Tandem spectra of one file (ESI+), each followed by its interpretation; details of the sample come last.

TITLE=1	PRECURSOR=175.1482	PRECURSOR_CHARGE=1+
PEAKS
175.148 | 100 = precursor
161.010 | 4
160.089 | 1
157.101 | 5
157.065 | 2
147.117 | 14 = C11H15+ loss of C2H4
147.081 | 4
133.101 | 23 = C10H13+ loss of C3H6
133.065 | 2
131.086 | 3 = C10H11+ loss of C3H8
129.070 | 2
119.086 | 22 = C9H11+ loss of C4H8
107.086 | 3 = C8H11+ loss of C5H8
105.070 | 11 = C8H9+ loss of C5H10
95.086 | 5 = C7H11+ loss of C6H8
93.070 | 4 = C7H9+ loss of C6H10
91.054 | 5 = C7H7+ loss of C6H12
81.070 | 5 = C6H9+ loss of C7H10
79.054 | 1 = C6H7+ loss of C7H12
69.070 | 2 = C5H9+ loss of C8H10
67.054 | 1 = C5H7+ loss of C8H12
Annotation: Composition C13H19+; not identified further. RT 17.0 min.
Ranked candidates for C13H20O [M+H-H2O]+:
- 2,5,5-trimethyl-1,3,6,7-tetrahydronaphthalen-2-ol, CC1(O)CC=C2C(=CCCC2(C)C)C1 (12%)
- CC1=CC2=CC(O)CC(C)(C)C2CC1 (in silico) (3%)
- something else (85%)

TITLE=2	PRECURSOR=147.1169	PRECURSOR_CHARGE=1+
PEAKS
147.117 | 100 = precursor
145.101 | 3
129.070 | 4
119.086 | 54 = C9H11+ loss of C2H4
119.049 | 3
117.070 | 3 = C9H9+ loss of C2H6
105.070 | 34 = C8H9+ loss of C3H6
91.054 | 20 = C7H7+ loss of C4H8
55.055 | 3 = C4H7+ loss of C7H8
Annotation: Composition C11H15+; not identified further. RT 16.8 min.

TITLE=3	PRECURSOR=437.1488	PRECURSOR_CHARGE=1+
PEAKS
235.098 | 47 = C14H11N4+ (*Cc1ccc(-c2ccccc2-c2nn[nH]n2)cc1)
207.092 | 100 = C14H11N2+
206.084 | 8
203.058 | 7 = C8H12ClN2O2+ (*n1c(CCCC)nc(Cl)c1C(=O)O)
190.065 | 18 = C14H8N+
180.081 | 17 = C13H10N+
178.078 | 4
Annotation: [M+H]+, C22H21ClN6O2, CCCCc1nc(Cl)c(C(=O)O)n1Cc1ccc(-c2ccccc2-c2nn[nH]n2)cc1, Losartan carboxylic acid [level 2]. Belongs to Benzene and substituted derivatives. RT 16.9 min.

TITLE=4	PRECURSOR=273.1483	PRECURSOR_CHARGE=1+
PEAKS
273.148 | 90 = precursor
255.172 | 5
255.138 | 100 = C17H19O2+ loss of H2O
227.143 | 8 = C16H19O+ loss of CH2O2
213.128 | 5 = C15H17O+ loss of C2H4O2
157.101 | 4 = C12H13+ loss of C5H8O3
Annotation: Composition C17H21O3+; not identified further. RT 16.8 min.

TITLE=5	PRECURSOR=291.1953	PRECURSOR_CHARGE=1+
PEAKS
291.195 | 100 = precursor
273.184 | 32 = C18H25O2+ loss of H2O
273.148 | 28
245.190 | 11 = C17H25O+ loss of CH2O2
245.154 | 17 = C16H21O2+ loss of C2H6O
233.154 | 11 = C15H21O2+ loss of C3H6O
231.174 | 12 = C16H23O+ loss of C2H4O2
231.138 | 14 = C15H19O2+ loss of C3H8O
227.180 | 9 = C17H23+ loss of CH2O2 + H2O
215.143 | 10 = C15H19O+ loss of C3H8O2
207.138 | 30 = C13H19O2+ loss of C5H8O
203.143 | 10 = C14H19O+ loss of C4H8O2
190.050 | 19
189.128 | 15 = C13H17O+ loss of C5H10O2
175.112 | 15 = C12H15O+ loss of C6H12O2
171.117 | 9 = C13H15+ loss of C5H12O3
163.112 | 9 = C11H15O+ loss of C7H12O2
159.117 | 9 = C12H15+ loss of C6H12O3
149.096 | 38 = C10H13O+ loss of C8H14O2
145.101 | 10 = C11H13+ loss of C7H14O3
137.096 | 9 = C9H13O+ loss of C9H14O2
133.101 | 11 = C10H13+ loss of C8H14O3
123.080 | 10 = C8H11O+ loss of C10H16O2
121.101 | 10 = C9H13+ loss of C9H14O3
109.101 | 12 = C8H13+ loss of C10H14O3
107.086 | 12 = C8H11+ loss of C10H16O3
95.086 | 17 = C7H11+ loss of C11H16O3
81.070 | 11 = C6H9+
Annotation: Composition C18H27O3+; not identified further. RT 17.0 min.

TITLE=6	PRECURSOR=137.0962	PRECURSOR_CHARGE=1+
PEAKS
137.096 | 100 = precursor
122.073 | 4
119.086 | 5 = C9H11+ loss of H2O
109.101 | 36 = C8H13+ loss of CO
109.065 | 6 = C7H9O+ loss of C2H4
107.086 | 4 = C8H11+ loss of CH2O
95.086 | 18 = C7H11+ loss of C2H2O
95.049 | 5 = C6H7O+ loss of C3H6
93.070 | 5 = C7H9+ loss of C2H4O
91.054 | 4 = C7H7+ loss of C2H6O
81.070 | 15 = C6H9+ loss of C3H4O
79.054 | 2 = C6H7+ loss of C3H6O
69.070 | 4 = C5H9+ loss of C4H4O
67.054 | 32 = C5H7+ loss of C4H6O
55.055 | 3 = C4H7+ loss of C5H6O
Annotation: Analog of FA 9:2; mass difference -18.0106, -H2O. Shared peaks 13, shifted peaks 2. That gives C9H13O+. Likely change: water lost: an anhydro form, or an in-source dehydration ion of the same compound. The link is tentative. RT 16.7 min.

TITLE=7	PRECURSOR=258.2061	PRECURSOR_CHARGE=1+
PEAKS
226.180 | 100 = C13H24NO2+ loss of CH4O
198.185 | 7 = C12H24NO+ loss of C2H4O2
181.159 | 16 = C12H21O+ loss of C2H7NO2
180.175 | 25 = C12H22N+ loss of C2H6O3
173.133 | 11 = C13H17+ loss of CH11NO3
163.148 | 28 = C12H19+ loss of C2H9NO3
121.101 | 6 = C9H13+ loss of C5H15NO3
107.086 | 6 = C8H11+ loss of C6H17NO3
97.101 | 5 = C7H13+ loss of C7H15NO3
95.086 | 9 = C7H11+ loss of C7H17NO3
83.086 | 7 = C6H11+ loss of C8H17NO3
81.070 | 10 = C6H9+ loss of C8H19NO3
Annotation: Ion C14H28NO3+, likely [M+H]+ of C14H27NO3; structure open. Likely class: Fatty Acyls. RT 17.0 min.
Ranked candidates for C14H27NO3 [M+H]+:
- COC(=O)CCCCCCCCCCCC(N)=O (in silico) (9%)
- 14-amino-14-oxotetradecanoic acid, NC(=O)CCCCCCCCCCCCC(=O)O (in silico) (3%)
- something else (88%)

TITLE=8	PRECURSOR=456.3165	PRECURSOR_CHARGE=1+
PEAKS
131.070 | 100 = C6H11O3+
117.091 | 11 = C6H13O2+
103.076 | 19 = C5H11O2+
59.049 | 78 = C3H7O+
Annotation: Ion C21H46NO9+, likely [M+NH4]+ of C21H42O9; structure open. Likely class: Organooxygen compounds. RT 16.8 min.
Ranked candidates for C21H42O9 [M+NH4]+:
- CC(O)COC(C)COC(C)COC(C)COC(C)COC(C)COC(C)C(=O)O (in silico) (15%)
- CC(O)COC(C)COC(C)COC(C)COC(C)COC(C)COCCC(=O)O (5%)
- something else (80%)

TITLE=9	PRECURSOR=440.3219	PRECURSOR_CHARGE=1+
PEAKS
175.133 | 4 = C9H19O3+
117.091 | 31 = C6H13O2+
115.076 | 67 = C6H11O2+
97.065 | 10 = C6H9O+
59.049 | 100 = C3H7O+
57.034 | 12 = C3H5O+
Annotation: Ion C21H46NO8+, likely [M+NH4]+ of C21H42O8; structure open. Likely class: Organooxygen compounds. RT 16.6 min.
Ranked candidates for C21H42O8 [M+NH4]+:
- CC(O)COC(C)COC(C)COC(C)COC(C)COC(C)COCC1CO1 (in silico) (10%)
- CC(=O)COC(C)COC(C)COC(C)COC(C)COC(C)COC(C)CO (in silico) (3%)
- something else (87%)

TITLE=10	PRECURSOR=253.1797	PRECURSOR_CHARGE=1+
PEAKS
253.179 | 98 = precursor
235.169 | 100 = C15H23O2+ loss of H2O
235.148 | 51
235.133 | 55
235.112 | 76
235.097 | 41
225.164 | 43
225.128 | 60
211.149 | 55
211.112 | 84
209.133 | 48
207.138 | 77 = C13H19O2+ loss of C2H6O
207.117 | 76
197.133 | 65
193.122 | 54 = C12H17O2+ loss of C3H8O
193.101 | 42
189.164 | 41 = C14H21+ loss of CH2O2 + H2O
183.117 | 47 = C14H15+ loss of CH10O3
175.148 | 39 = C13H19+ loss of C2H6O3
161.133 | 37 = C12H17+ loss of C3H8O3
147.117 | 50 = C11H15+ loss of C4H10O3
137.096 | 39 = C9H13O+ loss of C6H12O2
121.101 | 46 = C9H13+ loss of C6H12O3
119.086 | 43 = C9H11+ loss of C6H14O3
109.101 | 54 = C8H13+ loss of C7H12O3
107.086 | 40 = C8H11+ loss of C7H14O3
95.086 | 62 = C7H11+ loss of C8H14O3
81.070 | 46 = C6H9+ loss of C9H16O3
Annotation: Composition C15H25O3+; not identified further. RT 16.7 min.

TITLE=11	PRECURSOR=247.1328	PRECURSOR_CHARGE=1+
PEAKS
247.132 | 100 = precursor
233.117 | 37 = C14H17O3+ loss of CH2
229.159 | 22
229.123 | 28 = C15H17O2+ loss of H2O
229.087 | 7
219.138 | 7 = C14H19O2+ loss of CO
215.107 | 16 = C14H15O2+ loss of CH4O
205.159 | 29
205.123 | 15 = C13H17O2+ loss of C2H2O
204.151 | 7
201.164 | 18
201.128 | 17 = C14H17O+ loss of CH2O2
191.107 | 13 = C12H15O2+ loss of C3H4O
189.128 | 7 = C13H17O+ loss of C2H2O2
187.148 | 34
187.112 | 20 = C13H15O+ loss of C2H4O2
185.133 | 8 = C14H17+ loss of CH2O3
173.133 | 15 = C13H17+ loss of C2H2O3
173.096 | 14 = C12H13O+ loss of C3H6O2
159.117 | 20 = C12H15+ loss of C3H4O3
147.117 | 17 = C11H15+ loss of C4H4O3
145.101 | 14 = C11H13+ loss of C4H6O3
133.101 | 8 = C10H13+ loss of C5H6O3
131.086 | 7 = C10H11+ loss of C5H8O3
119.086 | 11 = C9H11+ loss of C6H8O3
109.101 | 7 = C8H13+ loss of C7H6O3
107.086 | 7 = C8H11+ loss of C7H8O3
95.086 | 9 = C7H11+ loss of C8H8O3
Annotation: Composition C15H19O3+; not identified further. RT 16.7 min.

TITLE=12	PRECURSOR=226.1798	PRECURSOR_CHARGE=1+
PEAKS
226.180 | 100 = precursor
208.170 | 7 = C13H22NO+ loss of H2O
198.186 | 14 = C12H24NO+ loss of CO
181.159 | 17 = C12H21O+ loss of CH3NO
180.175 | 86 = C12H22N+ loss of CH2O2
173.133 | 12 = C13H17+ loss of 2 H2O + NH3
163.148 | 46 = C12H19+ loss of CH5NO2
138.128 | 6 = C9H16N+ loss of C4H8O2
135.117 | 5 = C10H15+ loss of C3H9NO2
124.112 | 7 = C8H14N+ loss of C5H10O2
121.101 | 17 = C9H13+ loss of C4H11NO2
114.092 | 7 = C6H12NO+ loss of C7H12O
111.081 | 9 = C7H11O+ loss of C6H13NO
110.097 | 5 = C7H12N+ loss of C6H12O2
109.101 | 5 = C8H13+ loss of C5H11NO2
107.086 | 17 = C8H11+ loss of C5H13NO2
100.076 | 7 = C5H10NO+ loss of C8H14O
97.101 | 20 = C7H13+ loss of C6H11NO2
97.065 | 9 = C6H9O+ loss of C7H15NO
95.086 | 22 = C7H11+ loss of C6H13NO2
93.070 | 9 = C7H9+ loss of C6H15NO2
83.086 | 25 = C6H11+ loss of C7H13NO2
81.070 | 28 = C6H9+ loss of C7H15NO2
71.086 | 5 = C5H11+ loss of C8H13NO2
69.070 | 9 = C5H9+ loss of C8H15NO2
67.054 | 8 = C5H7+ loss of C8H17NO2
57.070 | 7 = C4H9+ loss of C9H15NO2
55.055 | 5 = C4H7+ loss of C9H17NO2
Annotation: Composition C13H24NO2+; not identified further. RT 16.9 min.

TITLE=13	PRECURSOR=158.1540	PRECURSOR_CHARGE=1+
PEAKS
158.154 | 100 = precursor
143.087 | 1
116.107 | 1 = C6H14NO+ loss of C3H6
102.091 | 20 = C5H12NO+ loss of C4H8
57.070 | 4 = C4H9+ loss of C5H11NO
Annotation: Ion C9H20NO+, likely [M+H]+ of C9H19NO; structure open. RT 16.8 min.

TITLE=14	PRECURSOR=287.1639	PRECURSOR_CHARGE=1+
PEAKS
287.164 | 100 = precursor
270.071 | 6
269.190 | 12
269.154 | 58 = C18H21O2+ loss of H2O
269.119 | 5
269.045 | 6
259.170 | 6 = C17H23O2+ loss of CO
245.154 | 5 = C16H21O2+ loss of C2H2O
241.195 | 7
241.159 | 14 = C17H21O+ loss of CH2O2
227.180 | 6
227.143 | 23 = C16H19O+ loss of C2H4O2
227.107 | 5 = C15H15O2+ loss of C3H8O
213.128 | 5 = C15H17O+ loss of C3H6O2
199.148 | 5 = C15H19+ loss of C3H4O3
199.112 | 5 = C14H15O+ loss of C4H8O2
185.133 | 6 = C14H17+ loss of C4H6O3
173.133 | 5 = C13H17+ loss of C5H6O3
171.117 | 5 = C13H15+ loss of C5H8O3
159.117 | 7 = C12H15+ loss of C6H8O3
157.101 | 5 = C12H13+ loss of C6H10O3
145.101 | 6 = C11H13+ loss of C7H10O3
133.101 | 5 = C10H13+ loss of C8H10O3
121.101 | 5 = C9H13+ loss of C9H10O3
119.086 | 5 = C9H11+ loss of C9H12O3
109.101 | 5 = C8H13+ loss of C10H10O3
107.086 | 5 = C8H11+ loss of C10H12O3
95.086 | 6 = C7H11+ loss of C11H12O3
Annotation: Composition C18H23O3+; not identified further. RT 17.0 min.

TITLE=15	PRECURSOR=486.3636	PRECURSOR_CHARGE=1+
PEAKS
161.117 | 12 = C8H17O3+
117.091 | 16 = C6H13O2+
103.076 | 61 = C5H11O2+
101.060 | 4 = C5H9O2+
59.049 | 100 = C3H7O+
57.034 | 5 = C3H5O+
Annotation: Ion C23H52NO9+, likely [M+NH4]+ of C23H48O9; structure open. Likely class: Organooxygen compounds. RT 16.9 min.
Ranked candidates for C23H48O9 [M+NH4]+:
- CC(O)COC(C)COC(C)COC(C)COC(C)COC(C)COC(C)COCCO (in silico) (9%)
- CC(CO)OCC(C)OCC(C)OCC(C)OCC(C)OCC(C)OCC(C)OCCO (in silico) (3%)
- something else (88%)

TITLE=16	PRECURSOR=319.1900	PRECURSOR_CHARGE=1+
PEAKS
319.189 | 100 = precursor
301.216 | 14
301.180 | 39 = C19H25O3+ loss of H2O
301.143 | 11
301.124 | 14
283.169 | 16 = C19H23O2+ loss of 2 H2O
273.185 | 23 = C18H25O2+ loss of CH2O2
273.148 | 12 = C17H21O3+ loss of C2H6O
259.169 | 15 = C17H23O2+ loss of C2H4O2
255.175 | 20 = C18H23O+ loss of CH2O2 + H2O
241.159 | 11 = C17H21O+ loss of C2H6O3
185.133 | 8 = C14H17+ loss of C5H10O4
175.112 | 8 = C12H15O+ loss of C7H12O3
163.112 | 9 = C11H15O+ loss of C8H12O3
159.117 | 10 = C12H15+ loss of C7H12O4
149.096 | 12 = C10H13O+ loss of C9H14O3
145.101 | 9 = C11H13+ loss of C8H14O4
133.101 | 10 = C10H13+ loss of C9H14O4
123.080 | 8 = C8H11O+ loss of C11H16O3
121.101 | 11 = C9H13+ loss of C10H14O4
119.085 | 9 = C9H11+
109.101 | 10 = C8H13+
107.086 | 11 = C8H11+
99.044 | 19 = C5H7O2+
97.065 | 8 = C6H9O+
95.086 | 14 = C7H11+
81.070 | 10 = C6H9+
69.070 | 8 = C5H9+
Annotation: Composition C19H27O4+; not identified further. RT 16.8 min.

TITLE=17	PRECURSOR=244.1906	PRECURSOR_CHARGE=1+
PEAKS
244.192 | 9 = precursor
233.898 | 5
230.081 | 5
226.180 | 100 = C13H24NO2+ loss of H2O
226.132 | 22
216.147 | 8
212.107 | 6
207.098 | 5
202.132 | 5
198.185 | 10 = C12H24NO+ loss of CH2O2
198.137 | 17
188.077 | 7
184.121 | 14
180.175 | 37 = C12H22N+ loss of CH2O2 + H2O
176.152 | 5
174.055 | 5
173.133 | 9 = C13H17+ loss of H9NO3
163.148 | 15 = C12H19+ loss of CH7NO3
146.118 | 7 = C7H16NO2+ loss of C6H10O
105.034 | 6 = C7H5O+ loss of C6H21NO2
97.101 | 6 = C7H13+ loss of C6H13NO3
96.089 | 5
95.086 | 9 = C7H11+ loss of C6H15NO3
83.086 | 8 = C6H11+ loss of C7H15NO3
81.070 | 12 = C6H9+ loss of C7H17NO3
67.054 | 5 = C5H7+ loss of C8H19NO3
59.049 | 8 = C3H7O+ loss of C10H19NO2
56.050 | 6 = C3H6N+ loss of C10H20O3
Annotation: Ion C13H26NO3+, likely [M+H]+ of C13H25NO3; structure open. RT 16.9 min.

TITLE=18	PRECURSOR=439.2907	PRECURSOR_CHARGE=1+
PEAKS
235.098 | 7
207.092 | 16
131.070 | 69 = C6H11O3+
117.091 | 7 = C6H13O2+
103.076 | 20 = C5H11O2+
59.049 | 100 = C3H7O+
Annotation: Ion C21H43O9+, likely [M+H]+ of C21H42O9; structure open. Likely class: Organooxygen compounds. RT 16.8 min.
Ranked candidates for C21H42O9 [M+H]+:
- CC(O)COC(C)COC(C)COC(C)COC(C)COC(C)COC(C)C(=O)O (in silico) (17%)
- CC(O)COC(C)COC(C)COC(C)COC(C)COC(C)COCCC(=O)O (8%)
- something else (75%)

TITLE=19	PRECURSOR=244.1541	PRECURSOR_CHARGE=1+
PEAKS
226.180 | 6
226.169 | 7
226.132 | 11
226.096 | 6
216.148 | 7
216.138 | 6
216.110 | 8
212.107 | 6
202.132 | 10
202.122 | 10
200.067 | 5
198.136 | 16
198.100 | 7
188.115 | 6
188.077 | 50
186.136 | 5
184.121 | 9
174.136 | 7
174.100 | 8
170.105 | 6
157.101 | 5
146.118 | 7 = C7H16NO2+ loss of C5H6O2
144.102 | 100 = C7H14NO2+ loss of C5H8O2
128.071 | 11 = C6H10NO2+ loss of C6H12O2
113.035 | 6
84.081 | 55 = C5H10N+ loss of C7H12O4
59.049 | 5 = C3H7O+ loss of C9H15NO3
56.050 | 10 = C3H6N+ loss of C9H16O4
Annotation: Composition C12H22NO4+; not identified further. RT 16.7 min.

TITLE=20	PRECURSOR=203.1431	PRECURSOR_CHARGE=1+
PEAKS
203.143 | 100 = precursor
185.133 | 12 = C14H17+ loss of H2O
185.096 | 9
175.148 | 8 = C13H19+ loss of CO
175.112 | 16 = C12H15O+ loss of C2H4
175.075 | 2
171.081 | 5
161.133 | 11 = C12H17+ loss of C2H2O
161.096 | 17 = C11H13O+ loss of C3H6
161.060 | 4
159.117 | 13 = C12H15+ loss of C2H4O
157.101 | 13 = C12H13+ loss of C2H6O
147.117 | 13 = C11H15+ loss of C3H4O
147.081 | 9 = C10H11O+ loss of C4H8
145.101 | 8 = C11H13+ loss of C3H6O
143.086 | 6 = C11H11+ loss of C3H8O
133.101 | 12 = C10H13+ loss of C4H6O
133.065 | 5 = C9H9O+ loss of C5H10
131.086 | 4 = C10H11+ loss of C4H8O
121.101 | 4 = C9H13+ loss of C5H6O
119.086 | 11 = C9H11+ loss of C5H8O
109.101 | 4 = C8H13+ loss of C6H6O
107.086 | 6 = C8H11+ loss of C6H8O
105.070 | 6 = C8H9+ loss of C6H10O
95.086 | 7 = C7H11+ loss of C7H8O
93.070 | 4 = C7H9+ loss of C7H10O
81.070 | 4 = C6H9+ loss of C8H10O
69.070 | 2 = C5H9+ loss of C9H10O
Annotation: Composition C14H19O+; not identified further. RT 16.9 min.

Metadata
Acquired on: Q Exactive HF
Preparation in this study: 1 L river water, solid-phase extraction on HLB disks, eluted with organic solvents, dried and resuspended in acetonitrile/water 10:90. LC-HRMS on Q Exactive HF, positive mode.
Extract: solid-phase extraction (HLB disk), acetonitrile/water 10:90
Method: LC-HRMS Q Exactive HF, positive mode
Material: river surface water
Setting: river, Luxembourg monitoring
Study: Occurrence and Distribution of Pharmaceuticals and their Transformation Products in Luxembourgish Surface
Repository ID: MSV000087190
